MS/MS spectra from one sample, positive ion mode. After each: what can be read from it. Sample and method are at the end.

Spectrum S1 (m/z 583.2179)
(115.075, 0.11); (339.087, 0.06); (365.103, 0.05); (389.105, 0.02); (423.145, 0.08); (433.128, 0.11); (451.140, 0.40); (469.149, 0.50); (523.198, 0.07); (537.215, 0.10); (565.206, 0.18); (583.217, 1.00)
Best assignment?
C31H35O11+; most likely C31H34O11 as [M+H]+. No structure assigned. (p = 0.93). Retention 5.7 min.
Peaks: m/z 115.075 C6H11O2+ | m/z 339.087 C19H15O6+ | m/z 365.103 C21H17O6+ | m/z 423.145 C24H23O7+ | m/z 433.128 C25H21O7+ | m/z 451.140 C25H23O8+ | m/z 469.149 C25H25O9+ | m/z 565.206 C31H33O10+ | m/z 583.217 C31H35O11+ (precursor)

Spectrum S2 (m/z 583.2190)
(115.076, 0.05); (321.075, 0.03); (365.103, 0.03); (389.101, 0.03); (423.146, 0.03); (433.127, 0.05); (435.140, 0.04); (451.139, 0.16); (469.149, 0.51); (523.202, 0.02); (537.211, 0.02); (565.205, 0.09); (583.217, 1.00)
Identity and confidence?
C31H35O11+; most likely C31H34O11 as [M+H]+. No structure assigned. (p = 0.92). Retention 7.1 min.
Peaks: m/z 115.076 C6H11O2+ | m/z 321.075 C19H13O5+ | m/z 365.103 C21H17O6+ | m/z 389.101 C23H17O6+ | m/z 433.127 C25H21O7+ | m/z 451.139 C25H23O8+ | m/z 469.149 C25H25O9+ | m/z 537.211 C30H33O9+ | m/z 565.205 C31H33O10+ | m/z 583.217 C31H35O11+ (precursor)

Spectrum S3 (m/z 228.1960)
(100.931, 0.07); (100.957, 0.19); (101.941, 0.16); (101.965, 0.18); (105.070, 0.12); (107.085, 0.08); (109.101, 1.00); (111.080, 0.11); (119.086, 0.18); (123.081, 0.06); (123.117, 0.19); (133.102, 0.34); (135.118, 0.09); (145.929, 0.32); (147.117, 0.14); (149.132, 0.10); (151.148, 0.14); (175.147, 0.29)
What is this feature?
Ion formula C13H26NO2+; adduct and structure open. (p = 1.00). Retention 6.6 min.
Peaks: m/z 105.070 C8H9+ | m/z 107.085 C8H11+ | m/z 109.101 C8H13+ | m/z 111.080 C7H11O+ | m/z 119.086 C9H11+ | m/z 123.081 C8H11O+ | m/z 123.117 C9H15+ | m/z 133.102 C10H13+ | m/z 147.117 C11H15+ | m/z 149.132 C11H17+ | m/z 151.148 C11H19+ | m/z 175.147 C13H19+

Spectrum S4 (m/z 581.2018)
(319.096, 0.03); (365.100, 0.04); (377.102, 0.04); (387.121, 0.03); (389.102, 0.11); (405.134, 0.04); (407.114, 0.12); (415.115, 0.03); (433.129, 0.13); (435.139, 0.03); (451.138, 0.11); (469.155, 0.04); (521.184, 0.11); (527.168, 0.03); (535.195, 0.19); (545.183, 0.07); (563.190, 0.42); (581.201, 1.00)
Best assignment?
Ion formula C31H33O11+; adduct and structure open. This ion alone may not settle the call. (p = 0.96). Retention 7.3 min.
Peaks: m/z 319.096 C20H15O4+ | m/z 365.100 C21H17O6+ | m/z 377.102 C22H17O6+ | m/z 387.121 C24H19O5+ | m/z 389.102 C23H17O6+ | m/z 405.134 C24H21O6+ | m/z 407.114 C23H19O7+ | m/z 433.129 C25H21O7+ | m/z 451.138 C25H23O8+ | m/z 527.168 C31H27O8+ | m/z 535.195 C30H31O9+ | m/z 563.190 C31H31O10+ | m/z 581.201 C31H33O11+ (precursor)

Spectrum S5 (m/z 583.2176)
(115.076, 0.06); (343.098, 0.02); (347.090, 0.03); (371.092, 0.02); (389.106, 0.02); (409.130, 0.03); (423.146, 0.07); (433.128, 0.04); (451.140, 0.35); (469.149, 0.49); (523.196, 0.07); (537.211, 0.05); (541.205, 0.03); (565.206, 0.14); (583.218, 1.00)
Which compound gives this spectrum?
C31H35O11+; most likely C31H34O11 as [M+H]+. No structure assigned. (p = 0.93). Retention 7.8 min.
Peaks: m/z 115.076 C6H11O2+ | m/z 347.090 C21H15O5+ | m/z 433.128 C25H21O7+ | m/z 451.140 C25H23O8+ | m/z 469.149 C25H25O9+ | m/z 523.196 C29H31O9+ | m/z 537.211 C30H33O9+ | m/z 541.205 C29H33O10+ | m/z 565.206 C31H33O10+ | m/z 583.218 C31H35O11+ (precursor)

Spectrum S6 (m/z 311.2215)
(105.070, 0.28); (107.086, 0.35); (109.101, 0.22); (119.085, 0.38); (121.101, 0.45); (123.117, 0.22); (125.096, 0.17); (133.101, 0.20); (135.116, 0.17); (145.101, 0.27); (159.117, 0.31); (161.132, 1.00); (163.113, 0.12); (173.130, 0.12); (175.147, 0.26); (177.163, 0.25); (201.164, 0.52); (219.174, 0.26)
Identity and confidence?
Ion formula C18H31O4+; adduct and structure open. (p = 0.99). Retention 5.6 min.
Peaks: m/z 105.070 C8H9+ | m/z 107.086 C8H11+ | m/z 109.101 C8H13+ | m/z 119.085 C9H11+ | m/z 121.101 C9H13+ | m/z 123.117 C9H15+ | m/z 125.096 C8H13O+ | m/z 133.101 C10H13+ | m/z 145.101 C11H13+ | m/z 159.117 C12H15+ | m/z 161.132 C12H17+ | m/z 163.113 C11H15O+ | m/z 175.147 C13H19+ | m/z 177.163 C13H21+ | m/z 201.164 C15H21+ | m/z 219.174 C15H23O+

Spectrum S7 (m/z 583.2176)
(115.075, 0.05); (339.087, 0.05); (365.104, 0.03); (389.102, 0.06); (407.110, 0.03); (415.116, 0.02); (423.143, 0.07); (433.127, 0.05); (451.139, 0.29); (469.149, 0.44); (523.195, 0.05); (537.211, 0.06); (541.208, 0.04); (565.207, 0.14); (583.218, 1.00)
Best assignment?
C31H35O11+; most likely C31H34O11 as [M+H]+. No structure assigned. (p = 0.93). Retention 7.8 min.
Peaks: m/z 115.075 C6H11O2+ | m/z 339.087 C19H15O6+ | m/z 389.102 C23H17O6+ | m/z 423.143 C24H23O7+ | m/z 433.127 C25H21O7+ | m/z 451.139 C25H23O8+ | m/z 469.149 C25H25O9+ | m/z 523.195 C29H31O9+ | m/z 537.211 C30H33O9+ | m/z 541.208 C29H33O10+ | m/z 565.207 C31H33O10+ | m/z 583.218 C31H35O11+ (precursor)

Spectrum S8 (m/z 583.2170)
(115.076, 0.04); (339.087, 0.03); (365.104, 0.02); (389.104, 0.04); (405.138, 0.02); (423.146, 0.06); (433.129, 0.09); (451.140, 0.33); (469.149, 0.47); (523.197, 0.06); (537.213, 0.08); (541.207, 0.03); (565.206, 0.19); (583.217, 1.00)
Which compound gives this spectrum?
C31H35O11+; most likely C31H34O11 as [M+H]+. No structure assigned. (p = 0.93). Retention 6.8 min.
Peaks: m/z 115.076 C6H11O2+ | m/z 339.087 C19H15O6+ | m/z 405.138 C17H25O11+ | m/z 433.129 C25H21O7+ | m/z 469.149 C25H25O9+ | m/z 523.197 C29H31O9+ | m/z 537.213 C30H33O9+ | m/z 541.207 C29H33O10+ | m/z 565.206 C31H33O10+ | m/z 583.217 C31H35O11+ (precursor)

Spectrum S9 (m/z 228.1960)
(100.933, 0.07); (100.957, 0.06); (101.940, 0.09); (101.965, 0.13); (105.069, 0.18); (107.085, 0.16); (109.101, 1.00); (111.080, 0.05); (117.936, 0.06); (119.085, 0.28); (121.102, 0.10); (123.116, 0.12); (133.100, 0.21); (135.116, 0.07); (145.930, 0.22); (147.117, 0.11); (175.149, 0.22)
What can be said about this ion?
Ion formula C13H26NO2+; adduct and structure open. (p = 1.00). Retention 6.6 min.
Peaks: m/z 105.069 C8H9+ | m/z 107.085 C8H11+ | m/z 109.101 C8H13+ | m/z 111.080 C7H11O+ | m/z 119.085 C9H11+ | m/z 121.102 C9H13+ | m/z 123.116 C9H15+ | m/z 133.100 C10H13+ | m/z 147.117 C11H15+ | m/z 175.149 C13H19+

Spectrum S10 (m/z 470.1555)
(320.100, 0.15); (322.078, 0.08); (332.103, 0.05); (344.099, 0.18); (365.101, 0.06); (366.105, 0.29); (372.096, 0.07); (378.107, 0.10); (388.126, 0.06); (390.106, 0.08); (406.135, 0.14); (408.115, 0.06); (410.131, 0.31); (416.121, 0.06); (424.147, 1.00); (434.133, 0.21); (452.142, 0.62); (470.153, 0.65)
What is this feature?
Unknown. Retention 7.1 min.

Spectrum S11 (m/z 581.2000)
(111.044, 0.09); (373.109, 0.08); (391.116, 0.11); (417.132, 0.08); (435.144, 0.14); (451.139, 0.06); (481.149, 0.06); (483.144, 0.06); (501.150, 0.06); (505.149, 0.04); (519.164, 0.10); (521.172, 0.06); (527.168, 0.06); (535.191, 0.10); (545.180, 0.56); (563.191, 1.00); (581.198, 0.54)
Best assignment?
Ion C25H29ClF3N8O3+; neutral C25H28ClF3N8O3, RDBE 14; structure open. Retention 6.7 min.
Peaks: m/z 391.116 C22H14F3N4+ | m/z 483.144 C22H21ClFN8O2+ | m/z 519.164 C23H23ClF3N8O+ | m/z 527.168 C25H23ClF3N8+ | m/z 535.191 C24H28ClF2N7O3+• | m/z 545.180 C25H25ClF3N8O+ | m/z 563.191 C25H27ClF3N8O2+ | m/z 581.198 C25H29ClF3N8O3+ (precursor)

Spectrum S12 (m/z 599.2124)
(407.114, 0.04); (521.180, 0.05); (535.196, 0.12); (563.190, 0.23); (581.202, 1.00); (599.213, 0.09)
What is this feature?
C31H35O12+; most likely C31H34O12 as [M+H]+. No structure assigned. (p = 0.91). Retention 7.2 min.
Peaks: m/z 521.180 C29H29O9+ | m/z 535.196 C30H31O9+ | m/z 563.190 C31H31O10+ | m/z 581.202 C31H33O11+ | m/z 599.213 C31H35O12+ (precursor)

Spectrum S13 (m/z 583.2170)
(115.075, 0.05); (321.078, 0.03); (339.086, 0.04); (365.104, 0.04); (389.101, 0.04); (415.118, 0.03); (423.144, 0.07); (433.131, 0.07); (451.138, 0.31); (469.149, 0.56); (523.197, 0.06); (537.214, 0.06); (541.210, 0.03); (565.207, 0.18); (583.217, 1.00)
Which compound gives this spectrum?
C31H35O11+; most likely C31H34O11 as [M+H]+. No structure assigned. (p = 0.93). Retention 6.8 min.
Peaks: m/z 115.075 C6H11O2+ | m/z 339.086 C19H15O6+ | m/z 389.101 C23H17O6+ | m/z 423.144 C24H23O7+ | m/z 451.138 C25H23O8+ | m/z 469.149 C25H25O9+ | m/z 523.197 C29H31O9+ | m/z 537.214 C30H33O9+ | m/z 565.207 C31H33O10+ | m/z 583.217 C31H35O11+ (precursor)

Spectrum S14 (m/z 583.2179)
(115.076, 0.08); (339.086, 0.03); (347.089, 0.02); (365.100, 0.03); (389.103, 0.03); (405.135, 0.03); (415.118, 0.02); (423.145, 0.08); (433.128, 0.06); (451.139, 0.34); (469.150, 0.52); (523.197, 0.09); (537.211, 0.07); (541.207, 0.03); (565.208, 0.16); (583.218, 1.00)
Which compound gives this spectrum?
C31H35O11+; most likely C31H34O11 as [M+H]+. No structure assigned. (p = 0.93). Retention 5.7 min.
Peaks: m/z 115.076 C6H11O2+ | m/z 339.086 C19H15O6+ | m/z 365.100 C21H17O6+ | m/z 389.103 C23H17O6+ | m/z 405.135 C24H21O6+ | m/z 423.145 C24H23O7+ | m/z 433.128 C25H21O7+ | m/z 451.139 C25H23O8+ | m/z 469.150 C25H25O9+ | m/z 523.197 C29H31O9+ | m/z 537.211 C30H33O9+ | m/z 541.207 C29H33O10+ | m/z 565.208 C31H33O10+ | m/z 583.218 C31H35O11+ (precursor)

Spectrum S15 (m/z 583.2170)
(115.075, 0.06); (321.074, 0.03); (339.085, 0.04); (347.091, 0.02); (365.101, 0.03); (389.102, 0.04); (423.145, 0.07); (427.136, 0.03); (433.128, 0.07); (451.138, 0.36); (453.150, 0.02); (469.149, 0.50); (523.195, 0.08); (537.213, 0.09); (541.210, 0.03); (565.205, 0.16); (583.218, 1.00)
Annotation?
C31H35O11+; most likely C31H34O11 as [M+H]+. No structure assigned. (p = 0.93). Retention 6.8 min.
Peaks: m/z 115.075 C6H11O2+ | m/z 339.085 C19H15O6+ | m/z 347.091 C21H15O5+ | m/z 365.101 C21H17O6+ | m/z 389.102 C23H17O6+ | m/z 423.145 C24H23O7+ | m/z 433.128 C25H21O7+ | m/z 451.138 C25H23O8+ | m/z 469.149 C25H25O9+ | m/z 523.195 C29H31O9+ | m/z 537.213 C30H33O9+ | m/z 565.205 C31H33O10+ | m/z 583.218 C31H35O11+ (precursor)

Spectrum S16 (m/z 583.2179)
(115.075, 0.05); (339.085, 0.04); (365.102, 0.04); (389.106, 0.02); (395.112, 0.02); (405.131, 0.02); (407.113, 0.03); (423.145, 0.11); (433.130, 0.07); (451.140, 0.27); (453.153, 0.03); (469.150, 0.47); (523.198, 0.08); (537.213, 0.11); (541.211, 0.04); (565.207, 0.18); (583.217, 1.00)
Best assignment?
C31H35O11+; most likely C31H34O11 as [M+H]+. No structure assigned. (p = 0.93). Retention 5.7 min.
Peaks: m/z 115.075 C6H11O2+ | m/z 339.085 C19H15O6+ | m/z 365.102 C21H17O6+ | m/z 395.112 C22H19O7+ | m/z 405.131 C24H21O6+ | m/z 407.113 C23H19O7+ | m/z 423.145 C24H23O7+ | m/z 451.140 C25H23O8+ | m/z 453.153 C25H25O8+ | m/z 469.150 C25H25O9+ | m/z 523.198 C29H31O9+ | m/z 537.213 C30H33O9+ | m/z 565.207 C31H33O10+ | m/z 583.217 C31H35O11+ (precursor)

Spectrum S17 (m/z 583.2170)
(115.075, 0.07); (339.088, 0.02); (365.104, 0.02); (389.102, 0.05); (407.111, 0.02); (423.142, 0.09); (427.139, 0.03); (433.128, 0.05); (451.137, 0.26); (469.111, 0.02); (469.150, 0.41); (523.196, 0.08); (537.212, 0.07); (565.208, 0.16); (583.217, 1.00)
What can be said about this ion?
C31H35O11+; most likely C31H34O11 as [M+H]+. No structure assigned. (p = 0.93). Retention 6.9 min.
Peaks: m/z 115.075 C6H11O2+ | m/z 389.102 C23H17O6+ | m/z 407.111 C23H19O7+ | m/z 423.142 C24H23O7+ | m/z 427.139 C23H23O8+ | m/z 433.128 C25H21O7+ | m/z 451.137 C25H23O8+ | m/z 469.111 C24H21O10+ | m/z 469.150 C25H25O9+ | m/z 523.196 C29H31O9+ | m/z 537.212 C30H33O9+ | m/z 565.208 C31H33O10+ | m/z 583.217 C31H35O11+ (precursor)

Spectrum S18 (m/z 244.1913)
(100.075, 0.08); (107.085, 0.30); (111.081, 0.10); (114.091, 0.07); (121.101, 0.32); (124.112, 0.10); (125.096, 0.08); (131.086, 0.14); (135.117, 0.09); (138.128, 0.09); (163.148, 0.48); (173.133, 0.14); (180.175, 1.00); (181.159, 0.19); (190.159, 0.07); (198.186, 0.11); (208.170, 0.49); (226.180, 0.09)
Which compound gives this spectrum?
C13H26NO3+; most likely C13H25NO3 as [M+H]+. No structure assigned. Class: Fatty Acyls. (p = 1.00). Retention 5.9 min.
Chance of each structure for C13H25NO3 [M+H]+: 13-amino-13-oxotridecanoic acid, NC(=O)CCCCCCCCCCCC(=O)O (in silico), p=18% | 12-(methylamino)-12-oxododecanoic acid, CNC(=O)CCCCCCCCCCC(=O)O, p=3% | something else, p=79%
Peaks: m/z 100.075 C5H10NO+ | m/z 107.085 C8H11+ | m/z 111.081 C7H11O+ | m/z 114.091 C6H12NO+ | m/z 121.101 C9H13+ | m/z 124.112 C8H14N+ | m/z 125.096 C8H13O+ | m/z 131.086 C10H11+ | m/z 135.117 C10H15+ | m/z 138.128 C9H16N+ | m/z 163.148 C12H19+ | m/z 173.133 C13H17+ | m/z 180.175 C12H22N+ | m/z 181.159 C12H21O+ | m/z 190.159 C13H20N+ | m/z 198.186 C12H24NO+ | m/z 208.170 C13H22NO+ | m/z 226.180 C13H24NO2+

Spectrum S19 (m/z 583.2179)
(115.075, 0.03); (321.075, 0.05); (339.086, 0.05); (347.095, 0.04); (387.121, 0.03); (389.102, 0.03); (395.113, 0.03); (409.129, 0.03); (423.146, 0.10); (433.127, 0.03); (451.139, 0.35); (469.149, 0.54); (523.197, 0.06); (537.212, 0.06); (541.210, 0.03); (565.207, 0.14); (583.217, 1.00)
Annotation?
C31H35O11+; most likely C31H34O11 as [M+H]+. No structure assigned. (p = 0.93). Retention 5.7 min.
Peaks: m/z 115.075 C6H11O2+ | m/z 321.075 C19H13O5+ | m/z 339.086 C19H15O6+ | m/z 389.102 C23H17O6+ | m/z 395.113 C22H19O7+ | m/z 409.129 C23H21O7+ | m/z 433.127 C25H21O7+ | m/z 451.139 C25H23O8+ | m/z 469.149 C25H25O9+ | m/z 523.197 C29H31O9+ | m/z 537.212 C30H33O9+ | m/z 565.207 C31H33O10+ | m/z 583.217 C31H35O11+ (precursor)

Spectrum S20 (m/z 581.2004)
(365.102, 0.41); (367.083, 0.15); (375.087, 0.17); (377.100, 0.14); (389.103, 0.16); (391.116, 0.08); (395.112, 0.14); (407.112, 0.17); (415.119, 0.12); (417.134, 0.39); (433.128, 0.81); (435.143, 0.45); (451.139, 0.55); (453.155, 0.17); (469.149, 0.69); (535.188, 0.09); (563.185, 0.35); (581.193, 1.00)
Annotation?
No confident match or formula. Retention 8.0 min.

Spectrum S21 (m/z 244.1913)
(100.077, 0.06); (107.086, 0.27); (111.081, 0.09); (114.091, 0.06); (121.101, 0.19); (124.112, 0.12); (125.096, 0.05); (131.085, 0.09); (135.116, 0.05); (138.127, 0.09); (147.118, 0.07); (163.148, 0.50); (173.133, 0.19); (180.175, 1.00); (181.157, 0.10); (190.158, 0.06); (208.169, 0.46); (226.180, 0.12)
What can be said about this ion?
C13H26NO3+; most likely C13H25NO3 as [M+H]+. No structure assigned. Class: Fatty Acyls. (p = 1.00). Retention 6.0 min.
Chance of each structure for C13H25NO3 [M+H]+: 13-amino-13-oxotridecanoic acid, NC(=O)CCCCCCCCCCCC(=O)O (in silico), p=18% | 12-(methylamino)-12-oxododecanoic acid, CNC(=O)CCCCCCCCCCC(=O)O, p=3% | something else, p=79%
Peaks: m/z 107.086 C8H11+ | m/z 111.081 C7H11O+ | m/z 114.091 C6H12NO+ | m/z 121.101 C9H13+ | m/z 124.112 C8H14N+ | m/z 125.096 C8H13O+ | m/z 131.085 C10H11+ | m/z 135.116 C10H15+ | m/z 138.127 C9H16N+ | m/z 163.148 C12H19+ | m/z 173.133 C13H17+ | m/z 180.175 C12H22N+ | m/z 190.158 C13H20N+ | m/z 208.169 C13H22NO+ | m/z 226.180 C13H24NO2+

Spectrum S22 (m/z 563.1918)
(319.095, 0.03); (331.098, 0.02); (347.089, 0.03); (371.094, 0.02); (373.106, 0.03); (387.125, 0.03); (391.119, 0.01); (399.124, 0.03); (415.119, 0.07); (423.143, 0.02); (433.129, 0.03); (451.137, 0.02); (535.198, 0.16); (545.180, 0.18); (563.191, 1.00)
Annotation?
Ion formula C31H31O10+; adduct and structure open. (p = 0.97). Retention 6.4 min.
Chance of each structure for C31H30O10 [M+H]+: Moromycin B, CC1OC2OC3C(C)OC(c4ccc5c(c4O)C(=O)c4ccc6c(c4C5=O)C(=O)CC(C)(O)C6)CC3OC2CC1=O, p=16% | Grincamycin L, CC1OC(OC2CCC(c3ccc4c(c3O)C(=O)c3cc5c(c(O)c3C4=O)CC(C)(O)CC5=O)OC2C)C=CC1=O, p=11% | something else, p=73%
Peaks: m/z 319.095 C20H15O4+ | m/z 331.098 C21H15O4+ | m/z 373.106 C23H17O5+ | m/z 399.124 C25H19O5+ | m/z 415.119 C25H19O6+ | m/z 423.143 C24H23O7+ | m/z 433.129 C25H21O7+ | m/z 451.137 C25H23O8+ | m/z 535.198 C30H31O9+ | m/z 545.180 C31H29O9+ | m/z 563.191 C31H31O10+ (precursor)

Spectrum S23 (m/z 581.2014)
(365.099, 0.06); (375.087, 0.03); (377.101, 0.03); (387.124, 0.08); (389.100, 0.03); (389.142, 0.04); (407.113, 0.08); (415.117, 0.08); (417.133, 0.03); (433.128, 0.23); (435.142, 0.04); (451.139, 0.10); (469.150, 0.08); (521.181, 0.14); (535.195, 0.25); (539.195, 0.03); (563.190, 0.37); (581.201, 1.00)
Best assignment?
Ion formula C31H33O11+; adduct and structure open. This ion alone may not settle the call. (p = 0.91). Retention 5.6 min.
Peaks: m/z 375.087 C22H15O6+ | m/z 377.101 C22H17O6+ | m/z 387.124 C24H19O5+ | m/z 389.100 C23H17O6+ | m/z 407.113 C23H19O7+ | m/z 415.117 C25H19O6+ | m/z 417.133 C25H21O6+ | m/z 433.128 C25H21O7+ | m/z 451.139 C25H23O8+ | m/z 469.150 C25H25O9+ | m/z 521.181 C29H29O9+ | m/z 535.195 C30H31O9+ | m/z 563.190 C31H31O10+ | m/z 581.201 C31H33O11+ (precursor)

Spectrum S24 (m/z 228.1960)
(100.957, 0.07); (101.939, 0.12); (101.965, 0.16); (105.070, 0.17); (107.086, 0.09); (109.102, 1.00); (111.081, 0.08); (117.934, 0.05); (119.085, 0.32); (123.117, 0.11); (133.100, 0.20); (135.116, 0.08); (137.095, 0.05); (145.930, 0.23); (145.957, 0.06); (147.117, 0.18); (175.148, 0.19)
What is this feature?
Ion formula C13H26NO2+; adduct and structure open. (p = 1.00). Retention 6.6 min.
Peaks: m/z 105.070 C8H9+ | m/z 107.086 C8H11+ | m/z 109.102 C8H13+ | m/z 111.081 C7H11O+ | m/z 119.085 C9H11+ | m/z 123.117 C9H15+ | m/z 133.100 C10H13+ | m/z 135.116 C10H15+ | m/z 147.117 C11H15+ | m/z 175.148 C13H19+

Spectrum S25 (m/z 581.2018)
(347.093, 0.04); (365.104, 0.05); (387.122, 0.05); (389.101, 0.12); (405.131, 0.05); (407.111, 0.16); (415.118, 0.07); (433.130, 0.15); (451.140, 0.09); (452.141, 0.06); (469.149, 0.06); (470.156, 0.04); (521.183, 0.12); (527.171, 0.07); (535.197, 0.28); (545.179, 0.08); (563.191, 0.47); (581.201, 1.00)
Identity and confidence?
Ion formula C31H33O11+; adduct and structure open. This ion alone may not settle the call. (p = 0.95). Retention 7.3 min.
Peaks: m/z 387.122 C24H19O5+ | m/z 389.101 C23H17O6+ | m/z 407.111 C23H19O7+ | m/z 415.118 C25H19O6+ | m/z 433.130 C25H21O7+ | m/z 451.140 C25H23O8+ | m/z 469.149 C25H25O9+ | m/z 527.171 C31H27O8+ | m/z 535.197 C30H31O9+ | m/z 545.179 C31H29O9+ | m/z 563.191 C31H31O10+ | m/z 581.201 C31H33O11+ (precursor)

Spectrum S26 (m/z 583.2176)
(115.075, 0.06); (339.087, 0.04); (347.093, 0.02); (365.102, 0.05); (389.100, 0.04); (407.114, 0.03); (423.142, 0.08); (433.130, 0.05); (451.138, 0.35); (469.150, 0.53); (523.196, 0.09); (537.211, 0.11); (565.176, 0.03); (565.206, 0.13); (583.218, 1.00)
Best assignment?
C31H35O11+; most likely C31H34O11 as [M+H]+. No structure assigned. (p = 0.93). Retention 7.7 min.
Peaks: m/z 115.075 C6H11O2+ | m/z 339.087 C19H15O6+ | m/z 365.102 C21H17O6+ | m/z 423.142 C24H23O7+ | m/z 451.138 C25H23O8+ | m/z 469.150 C25H25O9+ | m/z 523.196 C29H31O9+ | m/z 537.211 C30H33O9+ | m/z 565.206 C31H33O10+ | m/z 583.218 C31H35O11+ (precursor)

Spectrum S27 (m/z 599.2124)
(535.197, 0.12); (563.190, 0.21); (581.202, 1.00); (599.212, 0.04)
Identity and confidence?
C31H35O12+; most likely C31H34O12 as [M+H]+. No structure assigned. (p = 0.91). Retention 7.3 min.
Peaks: m/z 535.197 C30H31O9+ | m/z 563.190 C31H31O10+ | m/z 581.202 C31H33O11+ | m/z 599.212 C31H35O12+ (precursor)

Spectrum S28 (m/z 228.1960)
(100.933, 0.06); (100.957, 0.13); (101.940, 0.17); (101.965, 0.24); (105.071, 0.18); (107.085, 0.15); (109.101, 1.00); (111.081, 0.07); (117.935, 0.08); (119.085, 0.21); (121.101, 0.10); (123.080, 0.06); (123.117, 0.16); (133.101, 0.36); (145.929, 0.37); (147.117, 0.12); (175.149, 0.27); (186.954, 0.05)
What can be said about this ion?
Ion formula C13H26NO2+; adduct and structure open. (p = 1.00). Retention 6.6 min.
Peaks: m/z 107.085 C8H11+ | m/z 109.101 C8H13+ | m/z 119.085 C9H11+ | m/z 121.101 C9H13+ | m/z 123.080 C8H11O+ | m/z 123.117 C9H15+ | m/z 133.101 C10H13+ | m/z 147.117 C11H15+

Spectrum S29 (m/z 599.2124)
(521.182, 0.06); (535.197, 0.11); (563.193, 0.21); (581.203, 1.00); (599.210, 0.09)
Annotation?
C31H35O12+; most likely C31H34O12 as [M+H]+. No structure assigned. (p = 0.91). Retention 7.3 min.
Peaks: m/z 521.182 C29H29O9+ | m/z 535.197 C30H31O9+ | m/z 563.193 C31H31O10+ | m/z 581.203 C31H33O11+ | m/z 599.210 C31H35O12+ (precursor)

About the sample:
Organism or sample type: Streptomyces sp. MBT84
Acquired on: Shimadzu 9030 QTOF mass spectrometer
Material: agar culture extract
Treatment: control (no catechol)
Time: 5 days
Medium: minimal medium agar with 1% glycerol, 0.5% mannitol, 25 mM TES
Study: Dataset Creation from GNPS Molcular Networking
